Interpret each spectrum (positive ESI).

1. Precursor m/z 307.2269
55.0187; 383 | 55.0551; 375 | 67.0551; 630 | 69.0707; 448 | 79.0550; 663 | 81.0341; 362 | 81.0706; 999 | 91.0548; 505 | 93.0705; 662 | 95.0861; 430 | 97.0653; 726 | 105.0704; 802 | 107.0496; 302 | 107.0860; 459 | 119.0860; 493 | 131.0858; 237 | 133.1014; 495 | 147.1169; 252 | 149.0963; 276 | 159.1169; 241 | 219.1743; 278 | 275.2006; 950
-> Composition C19H31O3+; not identified further. CE 27.5.
Candidates for C19H30O3 [M+H]+, with the chance of each: CCC=CCC1C(=O)C=CC1CCCCCCCC(=O)OC (10%); other (90%)
Annotated peaks: 55.0187: C3H3O+; 55.0551: C4H7+; 67.0551: C5H7+; 69.0707: C5H9+; 79.0550: C6H7+; 81.0341: C5H5O+; 81.0706: C6H9+; 91.0548: C7H7+; 93.0705: C7H9+; 95.0861: C7H11+; 97.0653: C6H9O+; 105.0704: C8H9+; 107.0496: C7H7O+; 107.0860: C8H11+; 119.0860: C9H11+ loss of C10H20O3; 131.0858: C10H11+ loss of C9H20O3; 133.1014: C10H13+ loss of C9H18O3; 147.1169: C11H15+ loss of C8H16O3; 149.0963: C10H13O+ loss of C9H18O2; 159.1169: C12H15+ loss of C7H16O3; 219.1743: C15H23O+ loss of C4H8O2; 275.2006: C18H27O2+ loss of CH4O

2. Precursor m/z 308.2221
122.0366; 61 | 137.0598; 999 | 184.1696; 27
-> C18H29NO3, seen as [M+H]+. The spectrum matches Dihydrocapsaicin, C(=O)(CCCCCCC(C)C)NCc1ccc(O)c(OC)c1 (MSI level 2). Ambiguous: n-vanillyldecanamide (CCCCCCCCCC(=O)NCc1ccc(O)c(OC)c1) fits too. CE 27.5.
Annotated peaks: 137.0598: C8H9O2+ loss of C10H21NO; 184.1696: C11H22NO+ loss of C7H8O2

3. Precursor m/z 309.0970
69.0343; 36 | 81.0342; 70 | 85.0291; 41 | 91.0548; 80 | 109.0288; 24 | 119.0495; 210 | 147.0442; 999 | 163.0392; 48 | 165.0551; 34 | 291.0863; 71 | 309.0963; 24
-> Composition C15H17O7+; not identified further. Likely class: Cinnamic acids and derivatives. CE 27.5.
Annotated peaks: 81.0342: C5H5O+; 85.0291: C4H5O2+; 91.0548: C7H7+; 119.0495: C8H7O+ loss of C7H10O6; 147.0442: C9H7O2+ loss of C6H10O5; 163.0392: C9H7O3+ loss of C6H10O4; 291.0863: C15H15O6+ loss of H2O; 309.0963: precursor

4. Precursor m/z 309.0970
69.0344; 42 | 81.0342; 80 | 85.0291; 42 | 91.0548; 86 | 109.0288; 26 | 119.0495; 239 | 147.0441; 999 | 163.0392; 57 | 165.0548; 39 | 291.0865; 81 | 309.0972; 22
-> Composition C15H17O7+; not identified further. Likely class: Cinnamic acids and derivatives. CE 27.5.
Annotated peaks: 69.0344: C4H5O+; 81.0342: C5H5O+; 85.0291: C4H5O2+; 91.0548: C7H7+; 119.0495: C8H7O+ loss of C7H10O6; 147.0441: C9H7O2+ loss of C6H10O5; 163.0392: C9H7O3+ loss of C6H10O4; 291.0865: C15H15O6+ loss of H2O; 309.0972: precursor

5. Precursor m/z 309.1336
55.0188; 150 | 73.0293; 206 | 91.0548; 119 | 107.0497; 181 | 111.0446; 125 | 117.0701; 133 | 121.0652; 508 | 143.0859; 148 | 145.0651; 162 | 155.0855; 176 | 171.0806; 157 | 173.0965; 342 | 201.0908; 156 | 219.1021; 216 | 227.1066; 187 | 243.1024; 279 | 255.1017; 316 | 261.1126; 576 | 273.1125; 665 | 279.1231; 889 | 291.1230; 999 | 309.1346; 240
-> Ion C16H21O6+, likely [M+H]+ of C16H20O6; structure open. CE 27.5.
Candidates, with the chance of each: O=C1CC2OCCC2(O)C2OC34CCOC3CC(O)=CC4C12 as [M+H]+ (44%); O=C1CC2C3C4OC25CCOC5C1C3(O)CC1OCCC14O as [M+H]+ (14%); Prostaglandin D-M, O=C(O)CC=CCC1C(O)CC(=O)C1CCC(=O)CCC(=O)O as [M+H-H2O]+ (3%); other (39%)
Annotated peaks: 55.0188: C3H3O+; 73.0293: C3H5O2+; 91.0548: C7H7+; 107.0497: C7H7O+; 111.0446: C6H7O2+ loss of C10H14O4; 117.0701: C9H9+ loss of C7H12O6; 121.0652: C8H9O+ loss of C8H12O5; 143.0859: C11H11+ loss of C5H10O6; 145.0651: C10H9O+ loss of C6H12O5; 155.0855: C12H11+ loss of C4H10O6; 171.0806: C12H11O+ loss of C4H10O5; 173.0965: C12H13O+ loss of C4H8O5; 201.0908: C13H13O2+ loss of C3H8O4; 219.1021: C13H15O3+ loss of C3H6O3; 227.1066: C15H15O2+ loss of CH6O4; 243.1024: C15H15O3+ loss of CH6O3; 255.1017: C16H15O3+ loss of 3 H2O; 261.1126: C15H17O4+ loss of CH4O2; 273.1125: C16H17O4+ loss of 2 H2O; 279.1231: C15H19O5+ loss of CH2O; 291.1230: C16H19O5+ loss of H2O; 309.1346: precursor

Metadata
Study organism: Forsythia viridissima
MS platform: Q Exactive
Data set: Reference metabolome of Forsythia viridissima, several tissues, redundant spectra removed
